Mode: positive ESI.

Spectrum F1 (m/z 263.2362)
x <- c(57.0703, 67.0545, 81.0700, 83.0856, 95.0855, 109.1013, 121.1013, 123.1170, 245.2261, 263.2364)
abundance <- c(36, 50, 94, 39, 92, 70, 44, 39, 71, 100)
ann <- c("C4H9+", "C5H7+", "C6H9+", "C6H11+", "C7H11+", "C8H13+", "C9H13+", "C9H15+", "C18H29+ (H2O lost)", "C18H31O+ (precursor)")
Interpretation: Ion formula C18H31O+; adduct and structure open. Class: Fatty Acyls. RT = 5.5 min

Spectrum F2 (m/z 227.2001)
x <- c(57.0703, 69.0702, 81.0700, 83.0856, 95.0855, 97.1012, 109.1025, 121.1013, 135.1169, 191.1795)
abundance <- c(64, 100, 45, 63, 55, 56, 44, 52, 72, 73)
ann <- c("C4H9+", "C5H9+", "C6H9+", "C6H11+", "C7H11+", "C7H13+", NA, "C9H13+", NA, "C14H23+ (2 H2O lost)")
Interpretation: Ion formula C14H27O2+; adduct and structure open. RT = 5.5 min

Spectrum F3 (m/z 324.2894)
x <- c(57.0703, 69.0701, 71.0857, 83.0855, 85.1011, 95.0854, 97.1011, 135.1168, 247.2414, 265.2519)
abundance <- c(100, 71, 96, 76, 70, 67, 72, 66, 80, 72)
ann <- c("C4H9+", "C5H9+", "C5H11+", "C6H11+", "C6H13+", "C7H11+", "C7H13+", "C10H15+", "C18H31+ (C2H7NO2 lost)", "C18H33O+ (C2H5NO lost)")
Interpretation: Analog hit: FA 18:1 amide | [M+H]+ | delta +42.0106 | +C2H2O. Formula C20H37NO2, [M+H]+. Most simply an acetyl group added, position undetermined. The link is tentative. RT = 5.5 min

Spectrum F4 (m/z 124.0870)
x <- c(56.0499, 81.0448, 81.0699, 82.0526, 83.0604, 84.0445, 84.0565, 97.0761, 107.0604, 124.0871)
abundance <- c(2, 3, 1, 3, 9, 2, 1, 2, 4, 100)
ann <- c("C3H6N+ (C3H4N2 lost)", "C4H5N2+ (C2H5N lost)", NA, NA, "C4H7N2+ (C2H3N lost)", NA, "C3H6N3+ (C3H4 lost)", "C5H9N2+ (HCN lost)", "C6H7N2+ (NH3 lost)", "C6H10N3+ (precursor)")
Interpretation: Ion formula C6H10N3+; adduct and structure open. RT = 5.5 min

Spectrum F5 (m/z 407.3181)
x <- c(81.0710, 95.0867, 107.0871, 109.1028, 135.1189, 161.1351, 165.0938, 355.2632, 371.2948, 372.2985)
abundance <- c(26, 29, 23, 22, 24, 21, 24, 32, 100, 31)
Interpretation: Not annotated. RT = 5.4 min

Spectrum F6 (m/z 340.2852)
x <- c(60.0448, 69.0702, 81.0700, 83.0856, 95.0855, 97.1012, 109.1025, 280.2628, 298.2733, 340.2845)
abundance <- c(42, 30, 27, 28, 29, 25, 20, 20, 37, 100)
ann <- c("C2H6NO+", "C5H9+", "C6H9+", "C6H11+", "C7H11+", "C7H13+", NA, "C18H34NO+ (C2H4O2 lost)", "C18H36NO2+ (C2H2O lost)", "C20H38NO3+ (precursor)")
Interpretation: Ion formula C20H38NO3+; adduct and structure open. RT = 5.6 min

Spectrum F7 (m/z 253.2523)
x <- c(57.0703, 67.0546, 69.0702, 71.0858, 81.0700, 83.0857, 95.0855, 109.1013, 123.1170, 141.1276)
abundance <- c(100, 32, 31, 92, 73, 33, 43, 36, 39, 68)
ann <- c("C4H9+", "C5H7+", "C5H9+", "C5H11+", "C6H9+", "C6H11+", "C7H11+", "C8H13+", "C9H15+", "C9H17O+")
Interpretation: Ion formula C17H33O+; adduct and structure open. Class: Fatty Acyls. RT = 5.5 min

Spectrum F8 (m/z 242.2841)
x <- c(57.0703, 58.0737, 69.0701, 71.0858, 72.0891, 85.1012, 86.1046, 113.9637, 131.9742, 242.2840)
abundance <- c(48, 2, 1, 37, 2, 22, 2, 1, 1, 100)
ann <- c("C4H9+", NA, NA, "C5H11+", NA, "C6H13+", NA, NA, NA, "C16H36N+ (precursor)")
Interpretation: Ion formula C16H36N+; adduct and structure open. Class: Organonitrogen compounds. RT = 5.4 min

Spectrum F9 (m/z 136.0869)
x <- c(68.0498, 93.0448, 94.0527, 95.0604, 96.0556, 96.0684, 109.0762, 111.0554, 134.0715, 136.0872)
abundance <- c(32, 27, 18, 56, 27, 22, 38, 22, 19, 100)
ann <- c("C4H6N+ (C3H4N2 lost)", "C5H5N2+ (C2H5N lost)", "C5H6N2+•", "C5H7N2+ (C2H3N lost)", "C4H6N3+ (C3H4 lost)", NA, "C6H9N2+ (HCN lost)", NA, NA, "C7H10N3+ (precursor)")
Interpretation: Ion formula C7H10N3+; adduct and structure open. RT = 5.6 min

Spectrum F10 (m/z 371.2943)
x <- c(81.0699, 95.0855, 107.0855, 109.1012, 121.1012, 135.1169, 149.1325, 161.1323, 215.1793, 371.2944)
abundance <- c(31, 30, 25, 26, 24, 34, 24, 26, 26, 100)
ann <- c("C6H9+", "C7H11+", "C8H11+", "C8H13+", "C9H13+", "C10H15+", "C11H17+", "C12H17+", "C16H23+", "C25H39O2+ (precursor)")
Interpretation: Ion formula C25H39O2+; adduct and structure open. Class: Steroids and steroid derivatives. RT = 5.4 min

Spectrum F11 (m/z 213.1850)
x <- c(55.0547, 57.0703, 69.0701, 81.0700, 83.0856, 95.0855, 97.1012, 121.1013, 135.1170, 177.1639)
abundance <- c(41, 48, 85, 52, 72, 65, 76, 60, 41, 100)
ann <- c("C4H7+", "C4H9+", "C5H9+", "C6H9+", "C6H11+", "C7H11+", "C7H13+", NA, "C10H15+ (C3H10O2 lost)", "C13H21+ (2 H2O lost)")
Interpretation: Ion formula C13H25O2+; adduct and structure open. RT = 5.5 min.
Possible structures (probability): 13-Hydroxytridecanoic acid, O=C(O)CCCCCCCCCCCCO as [M+H-H2O]+, p=4%; delta-Tridecalactone, CCCCCCCCC1CCCC(=O)O1 as [M+H]+, p=4%; 8-hydroxytridecanoic acid, CCCCCC(O)CCCCCCC(=O)O as [M+H-H2O]+, p=3%; none of these, p=89%

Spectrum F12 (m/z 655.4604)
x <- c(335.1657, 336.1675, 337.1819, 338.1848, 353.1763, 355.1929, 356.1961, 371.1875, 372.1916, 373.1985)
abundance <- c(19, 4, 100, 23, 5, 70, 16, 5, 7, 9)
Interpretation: Unknown. RT = 5.5 min

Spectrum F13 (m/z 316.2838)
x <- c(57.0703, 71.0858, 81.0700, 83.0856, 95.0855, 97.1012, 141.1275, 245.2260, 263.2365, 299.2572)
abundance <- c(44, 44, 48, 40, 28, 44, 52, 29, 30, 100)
ann <- c("C4H9+", "C5H11+", "C6H9+", "C6H11+", "C7H11+", "C7H13+", NA, "C18H29+ (H9NO3 lost)", "C18H31O+ (2 H2O + NH3 lost)", "C18H35O3+ (NH3 lost)")
Interpretation: Level 3: related to the [M+NH4]+ ion of Neodihydroprotolichesterinic acid, CC1C(=O)OC(CCCCCCCCCC(C)(C)C)C1C(=O)O, with -CO (-27.9949 Da). Ion C18H38NO3+, neutral C18H34O3. The link is tentative. RT = 5.5 min

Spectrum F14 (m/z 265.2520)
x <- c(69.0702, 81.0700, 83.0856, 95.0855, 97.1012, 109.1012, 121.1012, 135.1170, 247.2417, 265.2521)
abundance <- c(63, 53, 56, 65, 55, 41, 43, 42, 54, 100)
ann <- c("C5H9+", "C6H9+", "C6H11+", "C7H11+", "C7H13+", "C8H13+", "C9H13+", "C10H15+", "C18H31+ (H2O lost)", "C18H33O+ (precursor)")
Interpretation: Ion formula C18H33O+; adduct and structure open. Class: Fatty Acyls. RT = 5.5 min

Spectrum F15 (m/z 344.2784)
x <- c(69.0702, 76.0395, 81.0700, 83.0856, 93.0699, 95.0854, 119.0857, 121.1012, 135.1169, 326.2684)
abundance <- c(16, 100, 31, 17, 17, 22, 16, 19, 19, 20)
ann <- c("C5H9+", "C2H6NO2+", "C6H9+", "C6H11+", "C7H9+", "C7H11+", "C9H11+", "C9H13+", "C10H15+", "C19H36NO3+ (H2O lost)")
Interpretation: Ion formula C19H38NO4+; adduct and structure open. Class: Carboxylic acids and derivatives. RT = 5.4 min

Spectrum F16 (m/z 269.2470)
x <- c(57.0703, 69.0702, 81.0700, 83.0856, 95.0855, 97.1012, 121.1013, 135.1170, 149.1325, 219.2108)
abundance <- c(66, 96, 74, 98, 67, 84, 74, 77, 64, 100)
ann <- c("C4H9+", "C5H9+", "C6H9+", "C6H11+", "C7H11+", "C7H13+", "C9H13+", "C10H15+", NA, "C16H27+ (CH6O2 lost)")
Interpretation: Ion formula C17H33O2+; adduct and structure open. Class: Fatty Acyls. RT = 5.6 min.
Possible structures for C17H34O3 [M+H-H2O]+ (probability): methyl 7-hydroxyhexadecanoate, CCCCCCCCCC(O)CCCCCC(=O)OC, p=7%; methyl 10-hydroxyhexadecanoate, CCCCCCC(O)CCCCCCCCC(=O)OC, p=7%; methyl 8-hydroxyhexadecanoate, CCCCCCCCC(O)CCCCCCC(=O)OC, p=6%; methyl 6-hydroxyhexadecanoate, CCCCCCCCCCC(O)CCCCC(=O)OC, p=5%; methyl 9-hydroxyhexadecanoate, CCCCCCCC(O)CCCCCCCC(=O)OC, p=3%; none of these, p=72%

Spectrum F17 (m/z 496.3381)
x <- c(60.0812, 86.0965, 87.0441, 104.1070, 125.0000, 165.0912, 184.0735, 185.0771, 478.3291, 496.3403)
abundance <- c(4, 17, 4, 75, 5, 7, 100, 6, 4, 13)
ann <- c("C3H10N+", "C5H12N+", "C4H7O2+", "C5H14NO+", "C2H6O4P+", "C10H13O2+", "C5H15NO4P+", NA, "C24H49NO6P+ (H2O lost)", "C24H51NO7P+ (precursor)")
Interpretation: Fragments are those of a lysophosphatidylcholine. Mass fits LPC 16:0, C24H50NO7P, as [M+H]+. RT = 5.5 min

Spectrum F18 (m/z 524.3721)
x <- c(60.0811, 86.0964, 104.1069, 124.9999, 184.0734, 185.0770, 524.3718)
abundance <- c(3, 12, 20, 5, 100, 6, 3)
ann <- c(NA, "C5H12N+", "C5H14NO+", "C2H6O4P+", "C5H15NO4P+", NA, "C26H55NO7P+ (precursor)")
Interpretation: [M+H]+ of LPC 18:0, C26H54NO7P (rule-based lipid annotation). Branching and the place of the chain on the backbone are not determined. RT = 5.4 min

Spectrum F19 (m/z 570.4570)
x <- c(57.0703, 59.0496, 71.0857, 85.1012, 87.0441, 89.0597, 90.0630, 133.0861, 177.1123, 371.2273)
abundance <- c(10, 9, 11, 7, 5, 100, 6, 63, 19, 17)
ann <- c("C4H9+", "C3H7O+", "C5H11+", "C6H13+", "C4H7O2+", "C4H9O2+", NA, "C6H13O3+", "C8H17O4+", "C16H35O9+")
Interpretation: Likely formula C29H60O9 ([M+NH4]+, ion C29H64NO9+). Class: Organooxygen compounds. RT = 5.6 min.
Possible structures for C29H60O9 [M+NH4]+ (probability): CCCCCCCCCCCC(C)OCCOCCOCCOCCOCCOCCOCCOCCO, p=26%; CCCCCCCCCCCCCOCCOCCOCCOCCOCCOCCOCCOCCO, p=14%; CCCCCCCCCCC(CC)OCCOCCOCCOCCOCCOCCOCCOCCO (in silico), p=4%; CCCCCCC(CCCCCC)OCCOCCOCCOCCOCCOCCOCCOCCO (in silico), p=3%; none of these, p=53%

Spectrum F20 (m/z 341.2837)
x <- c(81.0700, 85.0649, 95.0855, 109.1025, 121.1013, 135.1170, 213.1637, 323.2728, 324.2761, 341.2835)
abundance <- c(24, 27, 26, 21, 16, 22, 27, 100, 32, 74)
ann <- c("C6H9+", "C5H9O+", "C7H11+", NA, "C9H13+", "C10H15+", "C16H21+", "C24H35+ (H2O lost)", NA, "C24H37O+ (precursor)")
Interpretation: Ion formula C24H37O+; adduct and structure open. Class: Steroids and steroid derivatives. RT = 5.4 min

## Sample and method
Species: Mus musculus
Instrument: Q-Exactive
Preparation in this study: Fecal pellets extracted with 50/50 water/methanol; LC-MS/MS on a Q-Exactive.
Dose: 8 weeks
Setting: In chamber
Medium: high-fat diet
Time: collection 17
Genotype: LDLR knockout
Cage: 2
Extract: 50/50 water/methanol
Latitude and longitude as deposited: 32.84 N, 117.26 W
Material: feces
Treatment: intermittent hypoxia (IHH)
Study: Mouse Fecal Metabolites
